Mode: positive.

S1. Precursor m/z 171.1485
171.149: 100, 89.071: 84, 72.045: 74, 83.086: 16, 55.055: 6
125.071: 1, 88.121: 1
Likely formula C9H18N2O ([M+H]+, ion C9H19N2O+). Elutes at 260 s.
Ranked candidates for C9H18N2O [M+H]+: 3-Cyclohexyl-1,1-dimethylurea, CN(C)C(=O)NC1CCCCC1: 0.28; other: 0.72
Fragment ions: m/z 55.055 C4H7+; m/z 72.045 C3H6NO+ (loss of C6H13N); m/z 83.086 C6H11+ (loss of C3H8N2O); m/z 89.071 C3H9N2O+ (loss of C6H10); m/z 171.149 C9H19N2O+ (precursor)

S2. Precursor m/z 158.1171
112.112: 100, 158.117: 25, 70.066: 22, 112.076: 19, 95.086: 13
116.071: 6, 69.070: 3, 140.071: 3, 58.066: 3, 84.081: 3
Likely formula C8H15NO2 ([M+H]+, ion C8H16NO2+). Class: Carboxylic acids and derivatives. Elutes at 262 s.
Fragment ions: m/z 70.066 C4H8N+ (loss of C4H8O2); m/z 95.086 C7H11+ (loss of CH5NO2); m/z 112.076 C6H10NO+ (loss of C2H6O); m/z 112.112 C7H14N+ (loss of CH2O2); m/z 116.071 C5H10NO2+ (loss of C3H6); m/z 158.117 C8H16NO2+ (precursor)

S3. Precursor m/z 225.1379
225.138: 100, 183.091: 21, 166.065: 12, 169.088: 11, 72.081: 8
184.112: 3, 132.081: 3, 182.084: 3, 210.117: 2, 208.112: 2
Likely formula C15H16N2 ([M+H]+, ion C15H17N2+). Elutes at 268 s.
Fragment ions: m/z 72.081 C4H10N+; m/z 132.081 C9H10N+ (loss of C6H7N); m/z 166.065 C12H8N+ (loss of C3H9N); m/z 169.088 C12H11N+•; m/z 182.084 C12H10N2+•; m/z 183.091 C12H11N2+ (loss of C3H6); m/z 184.112 C13H14N+ (loss of C2H3N); m/z 208.112 C15H14N+ (loss of NH3); m/z 225.138 C15H17N2+ (precursor)

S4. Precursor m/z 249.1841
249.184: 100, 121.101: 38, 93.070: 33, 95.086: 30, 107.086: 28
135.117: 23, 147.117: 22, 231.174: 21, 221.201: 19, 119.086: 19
The ion is best explained as C16H25O2+. Elutes at 270 s.
Fragment ions: m/z 93.070 C7H9+; m/z 95.086 C7H11+; m/z 107.086 C8H11+; m/z 119.086 C9H11+; m/z 121.101 C9H13+; m/z 135.117 C10H15+; m/z 147.117 C11H15+; m/z 231.174 C16H23O+ (loss of H2O); m/z 249.184 C16H25O2+ (precursor)

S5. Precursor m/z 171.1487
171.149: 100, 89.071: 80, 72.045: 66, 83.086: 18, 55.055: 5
Likely formula C9H18N2O ([M+H]+, ion C9H19N2O+). Elutes at 272 s.
Ranked candidates for C9H18N2O [M+H]+: 3-Cyclohexyl-1,1-dimethylurea, CN(C)C(=O)NC1CCCCC1: 0.28; other: 0.72
Fragment ions: m/z 55.055 C4H7+; m/z 72.045 C3H6NO+ (loss of C6H13N); m/z 83.086 C6H11+ (loss of C3H8N2O); m/z 89.071 C3H9N2O+ (loss of C6H10); m/z 171.149 C9H19N2O+ (precursor)

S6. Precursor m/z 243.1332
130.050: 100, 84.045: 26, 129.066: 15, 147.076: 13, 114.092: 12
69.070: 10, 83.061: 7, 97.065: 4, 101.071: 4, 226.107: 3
Likely formula C11H18N2O4 ([M+H]+, ion C11H19N2O4+). Class: Carboxylic acids and derivatives. Elutes at 273 s.
Fragment ions: m/z 69.070 C5H9+; m/z 83.061 C4H7N2+; m/z 84.045 C4H6NO+; m/z 97.065 C6H9O+; m/z 101.071 C4H9N2O+; m/z 114.092 C6H12NO+; m/z 129.066 C5H9N2O2+; m/z 130.050 C5H8NO3+; m/z 147.076 C5H11N2O3+ (loss of C6H8O)

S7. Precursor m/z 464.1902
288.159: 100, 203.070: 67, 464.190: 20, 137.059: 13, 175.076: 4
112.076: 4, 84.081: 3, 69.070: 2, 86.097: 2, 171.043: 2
Likely formula C23H29NO9 ([M+H]+, ion C23H30NO9+). Class: Organooxygen compounds. Elutes at 280 s.
Ranked candidates for C23H29NO9 [M+H]+: COc1cc(C=CC=CC(=O)N2CCCCC2)ccc1OC1OC(C(=O)O)C(O)C(O)C1O (in silico): 0.21; COc1ccc(C=CC=CC(=O)N2CCCCC2)cc1OC1OC(C(=O)O)C(O)C(O)C1O (in silico): 0.03; other: 0.76
Fragment ions: m/z 137.059 C8H9O2+; m/z 203.070 C12H11O3+; m/z 288.159 C17H22NO3+; m/z 464.190 C23H30NO9+ (precursor)

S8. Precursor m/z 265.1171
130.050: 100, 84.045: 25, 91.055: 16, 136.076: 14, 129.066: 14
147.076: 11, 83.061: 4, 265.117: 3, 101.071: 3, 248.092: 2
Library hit: Phenylacetylglutamine; C13H16N2O4; [M+H]+; N=C(O)CCC(N=C(O)Cc1ccccc1)C(=O)O. A positional isomer or stereoisomer could give the same spectrum. (Carboxylic acids and derivatives). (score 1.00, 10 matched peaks). Elutes at 292 s.
Fragment ions: m/z 83.061 C4H7N2+; m/z 84.045 C4H6NO+; m/z 91.055 C7H7+ benzyl/tropylium; m/z 101.071 C4H9N2O+; m/z 129.066 C5H9N2O2+; m/z 130.050 C5H8NO3+ (piece *C(CCC(=N)O)C(=O)O); m/z 136.076 C8H10NO+ (piece *N=C(O)Cc1ccccc1); m/z 147.076 C5H11N2O3+; m/z 248.092 C13H14NO4+ (loss of NH3); m/z 265.117 C13H17N2O4+ (precursor)

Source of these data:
Sample origin: Homo sapiens
Instrument: Q-Exactive HF
This injection: treatment: before mindfulness training (control); time: before training
Study: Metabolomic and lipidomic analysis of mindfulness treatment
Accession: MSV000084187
